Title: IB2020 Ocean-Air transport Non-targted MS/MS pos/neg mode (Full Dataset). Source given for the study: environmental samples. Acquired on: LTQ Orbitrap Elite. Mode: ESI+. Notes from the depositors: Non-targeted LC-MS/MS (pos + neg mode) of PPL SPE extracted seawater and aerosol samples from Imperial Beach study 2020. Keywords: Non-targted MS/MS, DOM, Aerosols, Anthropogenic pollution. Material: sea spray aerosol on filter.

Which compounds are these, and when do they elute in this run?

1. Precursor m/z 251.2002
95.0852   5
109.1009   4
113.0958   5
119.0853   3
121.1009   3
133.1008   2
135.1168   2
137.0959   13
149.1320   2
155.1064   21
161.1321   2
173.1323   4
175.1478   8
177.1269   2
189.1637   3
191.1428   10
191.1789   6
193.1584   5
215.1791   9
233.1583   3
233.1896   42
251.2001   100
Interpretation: Likely formula C16H26O2 ([M+H]+, ion C16H27O2+). RT 7.8 min.
Peaks: 251.2001 C16H27O2+ precursor; 233.1896 C16H25O+ (loss of H2O); 215.1791 C16H23+ (loss of 2 H2O); 193.1584 C13H21O+ (loss of C3H6O); 191.1789 C14H23+ (loss of C2H4O2); 191.1428 C13H19O+ (loss of C3H8O); 189.1637 C14H21+ (loss of C2H6O2); 177.1269 C12H17O+ (loss of C4H10O); 175.1478 C13H19+ (loss of C3H8O2); 173.1323 C13H17+ (loss of C3H10O2); 161.1321 C12H17+ (loss of C4H10O2); 155.1064 C9H15O2+ (loss of C7H12); 149.1320 C11H17+ (loss of C5H10O2); 137.0959 C9H13O+ (loss of C7H14O); 135.1168 C10H15+ (loss of C6H12O2); 133.1008 C10H13+ (loss of C6H14O2); 121.1009 C9H13+ (loss of C7H14O2); 119.0853 C9H11+ (loss of C7H16O2); 113.0958 C7H13O+ (loss of C9H14O); 109.1009 C8H13+ (loss of C8H14O2); 95.0852 C7H11+ (loss of C9H16O2)

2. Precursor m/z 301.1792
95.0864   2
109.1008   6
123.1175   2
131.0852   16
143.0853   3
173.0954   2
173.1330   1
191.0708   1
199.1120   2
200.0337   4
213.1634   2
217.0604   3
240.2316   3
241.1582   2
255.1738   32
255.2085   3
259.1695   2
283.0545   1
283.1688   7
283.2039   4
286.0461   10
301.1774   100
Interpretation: The ion is C19H25O3+. RT 8.4 min.
Peaks: 301.1774 C19H25O3+ precursor; 283.1688 C19H23O2+ (loss of H2O); 259.1695 C17H23O2+ (loss of C2H2O); 255.1738 C18H23O+ (loss of CH2O2); 241.1582 C17H21O+ (loss of C2H4O2); 213.1634 C16H21+ (loss of C3H4O3); 199.1120 C14H15O+ (loss of C5H10O2); 191.0708 C11H11O3+ (loss of C8H14); 173.0954 C12H13O+ (loss of C7H12O2); 143.0853 C11H11+ (loss of C8H14O3); 131.0852 C10H11+ (loss of C9H14O3); 123.1175 C9H15+ (loss of C10H10O3); 109.1008 C8H13+ (loss of C11H12O3)

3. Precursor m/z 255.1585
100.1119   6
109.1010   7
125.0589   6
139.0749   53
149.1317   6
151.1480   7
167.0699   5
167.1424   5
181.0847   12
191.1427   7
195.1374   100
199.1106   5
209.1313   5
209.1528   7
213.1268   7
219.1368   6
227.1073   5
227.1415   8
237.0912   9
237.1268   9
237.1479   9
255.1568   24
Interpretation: The ion is C14H23O4+. RT 7.4 min.
Peaks: 255.1568 C14H23O4+ precursor; 237.1479 C14H21O3+ (loss of H2O); 219.1368 C14H19O2+ (loss of 2 H2O); 209.1528 C13H21O2+ (loss of CH2O2); 195.1374 C12H19O2+ (loss of C2H4O2); 191.1427 C13H19O+ (loss of CH2O2 + H2O); 181.0847 C10H13O3+ (loss of C4H10O); 167.1424 C11H19O+ (loss of C3H4O3); 167.0699 C9H11O3+ (loss of C5H12O); 151.1480 C11H19+ (loss of C3H4O4); 149.1317 C11H17+ (loss of C3H6O4); 139.0749 C8H11O2+ (loss of C6H12O2); 125.0589 C7H9O2+ (loss of C7H14O2); 109.1010 C8H13+ (loss of C6H10O4)

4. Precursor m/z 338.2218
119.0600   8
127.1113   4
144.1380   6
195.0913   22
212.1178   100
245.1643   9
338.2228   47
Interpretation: Likely formula C21H27N3O ([M+H]+, ion C21H28N3O+). Likely class: Benzene and substituted derivatives. RT 8.1 min.
Peaks: 338.2228 C21H28N3O+ precursor; 245.1643 C15H21N2O+ (loss of C6H7N); 212.1178 C13H14N3+ (loss of C8H14O); 195.0913 C13H11N2+ (loss of C8H17NO); 144.1380 C8H18NO+ (loss of C13H10N2); 127.1113 C8H15O+; 119.0600 C7H7N2+

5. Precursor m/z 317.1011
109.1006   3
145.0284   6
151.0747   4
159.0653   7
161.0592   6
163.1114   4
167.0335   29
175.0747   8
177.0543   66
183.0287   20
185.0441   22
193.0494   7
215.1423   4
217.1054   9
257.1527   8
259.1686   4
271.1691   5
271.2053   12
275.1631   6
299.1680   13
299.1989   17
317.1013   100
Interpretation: Likely formula C17H16O6 ([M+H]+, ion C17H17O6+). RT 7.8 min.
Peaks: 317.1013 C17H17O6+ precursor; 193.0494 C10H9O4+ (loss of C7H8O2); 185.0441 C8H9O5+ (loss of C9H8O); 183.0287 C8H7O5+ (loss of C9H10O); 177.0543 C10H9O3+ (loss of C7H8O3); 175.0747 C11H11O2+ (loss of C6H6O4); 167.0335 C8H7O4+ (loss of C9H10O2); 161.0592 C10H9O2+ (loss of C7H8O4); 159.0653 C7H11O4+ (loss of C10H6O2); 151.0747 C9H11O2+ (loss of C8H6O4); 145.0284 C9H5O2+ (loss of C8H12O4)

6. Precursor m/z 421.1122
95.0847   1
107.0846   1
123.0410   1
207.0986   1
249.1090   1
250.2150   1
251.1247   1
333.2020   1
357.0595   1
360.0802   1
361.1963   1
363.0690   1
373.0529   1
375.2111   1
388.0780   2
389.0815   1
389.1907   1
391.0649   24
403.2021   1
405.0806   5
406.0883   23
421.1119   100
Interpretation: Likely formula C20H20O10 ([M+H]+, ion C20H21O10+). RT 7.0 min.
Peaks: 421.1119 C20H21O10+ precursor; 406.0883 C19H18O10+•; 405.0806 C19H17O10+ (loss of CH4); 391.0649 C18H15O10+ (loss of C2H6); 373.0529 C18H13O9+ (loss of C2H8O)

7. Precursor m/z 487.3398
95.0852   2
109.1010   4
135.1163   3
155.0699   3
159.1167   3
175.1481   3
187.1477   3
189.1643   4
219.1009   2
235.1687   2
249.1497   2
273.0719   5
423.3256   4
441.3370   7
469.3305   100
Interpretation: Likely formula C30H46O5 ([M+H]+, ion C30H47O5+). RT 8.1 min.
Peaks: 469.3305 C30H45O4+ (loss of H2O); 423.3256 C29H43O2+ (loss of CH2O2 + H2O)

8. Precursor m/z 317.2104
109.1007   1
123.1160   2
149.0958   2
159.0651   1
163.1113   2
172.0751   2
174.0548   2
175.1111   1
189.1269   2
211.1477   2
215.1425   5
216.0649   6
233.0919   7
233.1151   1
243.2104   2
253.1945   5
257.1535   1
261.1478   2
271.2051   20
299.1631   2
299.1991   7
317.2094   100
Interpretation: Likely formula C20H28O3 ([M+H]+, ion C20H29O3+). RT 8.0 min.
Possible structures for C20H28O3 [M+H]+ (probability): 0.06 7-oxo-13-epi-pimara-8,15-dien-18-oic acid, C=CC1(C)CCC2=C(C1)C(=O)CC1C(C)(C(=O)O)CCCC21C; 0.06 C=CC1(C)CCC2=C(CCC3C(C)(C(=O)O)CCCC23C)C1=O; 0.03 C=CC1(C)CC2CCC3C(C)(C(=O)O)CCCC3(C)C2=CC1=O; 0.85 other
Peaks: 317.2094 C20H29O3+ precursor; 299.1991 C20H27O2+ (loss of H2O); 271.2051 C19H27O+ (loss of CH2O2); 261.1478 C16H21O3+ (loss of C4H8); 257.1535 C17H21O2+ (loss of C3H8O); 253.1945 C19H25+ (loss of CH2O2 + H2O); 243.2104 C18H27+ (loss of C2H2O3); 215.1425 C15H19O+ (loss of C5H10O2); 211.1477 C16H19+ (loss of C4H10O3); 189.1269 C13H17O+ (loss of C7H12O2); 175.1111 C12H15O+ (loss of C8H14O2); 163.1113 C11H15O+ (loss of C9H14O2); 149.0958 C10H13O+ (loss of C10H16O2); 123.1160 C9H15+ (loss of C11H14O3); 109.1007 C8H13+

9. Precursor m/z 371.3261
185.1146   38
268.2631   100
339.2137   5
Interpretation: The ion is C21H43N2O3+. Likely class: Carboxylic acids and derivatives. RT 8.5 min.
Peaks: 268.2631 C17H34NO+ (loss of C4H9NO2)

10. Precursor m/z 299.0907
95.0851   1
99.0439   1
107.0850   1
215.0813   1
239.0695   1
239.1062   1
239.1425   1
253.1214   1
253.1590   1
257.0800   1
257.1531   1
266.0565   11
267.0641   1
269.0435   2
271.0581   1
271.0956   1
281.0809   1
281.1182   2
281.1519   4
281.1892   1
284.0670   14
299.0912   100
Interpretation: Likely formula C17H14O5 ([M+H]+, ion C17H15O5+). RT 6.8 min.
Peaks: 299.0912 C17H15O5+ precursor; 284.0670 C16H12O5+•; 281.0809 C17H13O4+ (loss of H2O); 271.0956 C16H15O4+ (loss of CO); 269.0435 C15H9O5+ (loss of C2H6); 267.0641 C16H11O4+ (loss of CH4O); 266.0565 C16H10O4+•; 257.0800 C15H13O4+ (loss of C2H2O); 239.0695 C15H11O3+ (loss of C2H4O2); 99.0439 C5H7O2+

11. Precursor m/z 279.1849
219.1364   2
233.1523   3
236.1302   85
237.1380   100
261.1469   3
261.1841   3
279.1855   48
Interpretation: Best ion formula, uncertain: C19H23N2+. RT 6.8 min.
Peaks: 279.1855 C19H23N2+ precursor; 237.1380 C16H17N2+ (loss of C3H6); 236.1302 C16H16N2+•

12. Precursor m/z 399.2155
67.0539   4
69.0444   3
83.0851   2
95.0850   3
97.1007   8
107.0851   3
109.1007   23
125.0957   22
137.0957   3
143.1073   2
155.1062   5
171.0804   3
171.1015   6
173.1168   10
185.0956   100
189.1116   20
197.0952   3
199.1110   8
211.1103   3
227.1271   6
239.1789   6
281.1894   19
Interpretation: The ion is C24H31O5+. RT 7.6 min.
Peaks: 281.1894 C20H25O+ (loss of C4H6O4); 239.1789 C18H23+ (loss of C6H8O5); 227.1271 C12H19O4+ (loss of C12H12O); 199.1110 C14H15O+; 189.1116 C9H17O4+; 185.0956 C13H13O+; 173.1168 C9H17O3+; 171.1015 C9H15O3+; 155.1062 C9H15O2+; 125.0957 C8H13O+; 109.1007 C8H13+; 97.1007 C7H13+

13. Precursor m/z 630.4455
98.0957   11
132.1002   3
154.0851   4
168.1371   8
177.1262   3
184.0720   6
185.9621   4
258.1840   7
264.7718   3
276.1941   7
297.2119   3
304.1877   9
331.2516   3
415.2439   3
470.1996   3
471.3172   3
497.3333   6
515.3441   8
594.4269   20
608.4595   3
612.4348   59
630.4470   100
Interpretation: The ion is C36H60N3O6+. RT 7.6 min.
Peaks: 630.4470 C36H60N3O6+ precursor; 612.4348 C36H58N3O5+ (loss of H2O); 594.4269 C36H56N3O4+ (loss of 2 H2O); 276.1941 C17H26NO2+; 258.1840 C17H24NO+; 184.0720 C7H10N3O3+; 177.1262 C12H17O+; 168.1371 C10H18NO+; 154.0851 C8H12NO2+; 98.0957 C6H12N+

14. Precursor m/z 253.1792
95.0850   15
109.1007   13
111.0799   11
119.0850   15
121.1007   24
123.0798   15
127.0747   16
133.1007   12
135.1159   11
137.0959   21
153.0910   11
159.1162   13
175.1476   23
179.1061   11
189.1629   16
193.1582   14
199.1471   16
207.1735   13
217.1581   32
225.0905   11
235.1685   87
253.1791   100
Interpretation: Likely formula C15H24O3 ([M+H]+, ion C15H25O3+). RT 7.9 min.
Possible structures for C15H24O3 [M+H]+ (probability): 0.25 7-methylidene-10-oxo-4-propan-2-ylundec-5-enoic acid, C=C(C=CC(CCC(=O)O)C(C)C)CCC(C)=O; 0.15 tricinonoic acid, C=C(C=CC(CCC(C)=O)C(C)C)CCC(=O)O; 0.60 other
Peaks: 253.1791 C15H25O3+ precursor; 235.1685 C15H23O2+ (loss of H2O); 217.1581 C15H21O+ (loss of 2 H2O); 207.1735 C14H23O+ (loss of CH2O2); 199.1471 C15H19+ (loss of 3 H2O); 193.1582 C13H21O+ (loss of C2H4O2); 189.1629 C14H21+ (loss of CH2O2 + H2O); 179.1061 C11H15O2+ (loss of C4H10O); 175.1476 C13H19+ (loss of C2H6O3); 159.1162 C12H15+ (loss of C3H10O3); 153.0910 C9H13O2+ (loss of C6H12O); 137.0959 C9H13O+ (loss of C6H12O2); 135.1159 C10H15+ (loss of C5H10O3); 133.1007 C10H13+ (loss of C5H12O3); 127.0747 C7H11O2+ (loss of C8H14O); 123.0798 C8H11O+ (loss of C7H14O2); 121.1007 C9H13+ (loss of C6H12O3); 119.0850 C9H11+ (loss of C6H14O3); 111.0799 C7H11O+ (loss of C8H14O2); 109.1007 C8H13+ (loss of C7H12O3); 95.0850 C7H11+ (loss of C8H14O3)

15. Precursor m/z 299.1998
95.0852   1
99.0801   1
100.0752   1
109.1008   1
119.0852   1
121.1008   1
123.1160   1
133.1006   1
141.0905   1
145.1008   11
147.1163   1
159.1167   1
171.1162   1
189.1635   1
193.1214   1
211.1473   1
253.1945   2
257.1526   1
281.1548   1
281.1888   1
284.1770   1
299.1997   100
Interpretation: The ion is C20H27O2+. RT 8.2 min.
Peaks: 299.1997 C20H27O2+ precursor; 281.1888 C20H25O+ (loss of H2O); 257.1526 C17H21O2+ (loss of C3H6); 253.1945 C19H25+ (loss of CH2O2); 211.1473 C16H19+ (loss of C4H8O2); 193.1214 C12H17O2+ (loss of C8H10); 189.1635 C14H21+ (loss of C6H6O2); 171.1162 C13H15+ (loss of C7H12O2); 159.1167 C12H15+ (loss of C8H12O2); 147.1163 C11H15+ (loss of C9H12O2); 145.1008 C11H13+ (loss of C9H14O2); 141.0905 C8H13O2+ (loss of C12H14); 133.1006 C10H13+ (loss of C10H14O2); 123.1160 C9H15+ (loss of C11H12O2); 121.1008 C9H13+ (loss of C11H14O2); 119.0852 C9H11+ (loss of C11H16O2); 109.1008 C8H13+ (loss of C12H14O2); 99.0801 C6H11O+; 95.0852 C7H11+

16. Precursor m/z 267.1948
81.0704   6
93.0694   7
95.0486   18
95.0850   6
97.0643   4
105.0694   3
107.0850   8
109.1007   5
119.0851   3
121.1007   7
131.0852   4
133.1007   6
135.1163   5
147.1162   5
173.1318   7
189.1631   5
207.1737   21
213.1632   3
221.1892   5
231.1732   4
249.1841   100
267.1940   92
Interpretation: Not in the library, but it fragments like FA 18:2;O offset by -30.0470 = -C2H6. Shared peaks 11, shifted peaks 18. Formula C16H26O3, [M+H]+. Treat the relationship as a lead only. RT 7.9 min.
Peaks: 267.1940 C16H27O3+ precursor; 249.1841 C16H25O2+ (loss of H2O); 231.1732 C16H23O+ (loss of 2 H2O); 221.1892 C15H25O+ (loss of CH2O2); 213.1632 C16H21+ (loss of 3 H2O); 173.1318 C13H17+ (loss of C3H10O3); 147.1162 C11H15+ (loss of C5H12O3); 135.1163 C10H15+ (loss of C6H12O3); 133.1007 C10H13+ (loss of C6H14O3); 131.0852 C10H11+ (loss of C6H16O3); 121.1007 C9H13+ (loss of C7H14O3); 119.0851 C9H11+ (loss of C7H16O3); 109.1007 C8H13+ (loss of C8H14O3); 107.0850 C8H11+ (loss of C8H16O3); 105.0694 C8H9+ (loss of C8H18O3); 97.0643 C6H9O+ (loss of C10H18O2); 95.0850 C7H11+ (loss of C9H16O3); 93.0694 C7H9+ (loss of C9H18O3); 81.0704 C6H9+ (loss of C10H18O3)

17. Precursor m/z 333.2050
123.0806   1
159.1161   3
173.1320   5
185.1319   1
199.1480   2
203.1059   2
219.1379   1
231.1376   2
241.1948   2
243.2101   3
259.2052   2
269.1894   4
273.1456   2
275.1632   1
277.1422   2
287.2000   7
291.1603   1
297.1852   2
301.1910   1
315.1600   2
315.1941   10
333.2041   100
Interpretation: The ion is C20H29O4+. RT 7.5 min.
Peaks: 333.2041 C20H29O4+ precursor; 315.1941 C20H27O3+ (loss of H2O); 297.1852 C20H25O2+ (loss of 2 H2O); 287.2000 C19H27O2+ (loss of CH2O2); 277.1422 C16H21O4+ (loss of C4H8); 275.1632 C17H23O3+ (loss of C3H6O); 269.1894 C19H25O+ (loss of CH2O2 + H2O); 259.2052 C18H27O+ (loss of C2H2O3); 243.2101 C18H27+ (loss of C2H2O4); 241.1948 C18H25+ (loss of C2H4O4); 231.1376 C15H19O2+ (loss of C5H10O2); 219.1379 C14H19O2+ (loss of C6H10O2); 203.1059 C13H15O2+ (loss of C7H14O2); 199.1480 C15H19+ (loss of C5H10O4); 185.1319 C14H17+ (loss of C6H12O4); 173.1320 C13H17+ (loss of C7H12O4); 159.1161 C12H15+ (loss of C8H14O4); 123.0806 C8H11O+

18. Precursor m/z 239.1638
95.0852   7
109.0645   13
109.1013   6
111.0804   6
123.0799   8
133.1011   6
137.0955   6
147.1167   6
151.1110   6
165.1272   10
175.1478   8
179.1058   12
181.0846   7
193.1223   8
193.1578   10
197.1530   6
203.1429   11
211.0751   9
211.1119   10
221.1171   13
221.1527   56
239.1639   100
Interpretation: The ion is C14H23O3+. RT 6.6 min.
Peaks: 239.1639 C14H23O3+ precursor; 221.1527 C14H21O2+ (loss of H2O); 203.1429 C14H19O+ (loss of 2 H2O); 197.1530 C12H21O2+ (loss of C2H2O); 193.1578 C13H21O+ (loss of CH2O2); 193.1223 C12H17O2+ (loss of C2H6O); 181.0846 C10H13O3+ (loss of C4H10); 179.1058 C11H15O2+ (loss of C3H8O); 175.1478 C13H19+ (loss of CH2O2 + H2O); 165.1272 C11H17O+ (loss of C3H6O2); 151.1110 C10H15O+ (loss of C4H8O2); 147.1167 C11H15+ (loss of C3H8O3); 137.0955 C9H13O+ (loss of C5H10O2); 133.1011 C10H13+ (loss of C4H10O3); 123.0799 C8H11O+ (loss of C6H12O2); 111.0804 C7H11O+ (loss of C7H12O2); 109.1013 C8H13+ (loss of C6H10O3); 109.0645 C7H9O+ (loss of C7H14O2); 95.0852 C7H11+ (loss of C7H12O3)
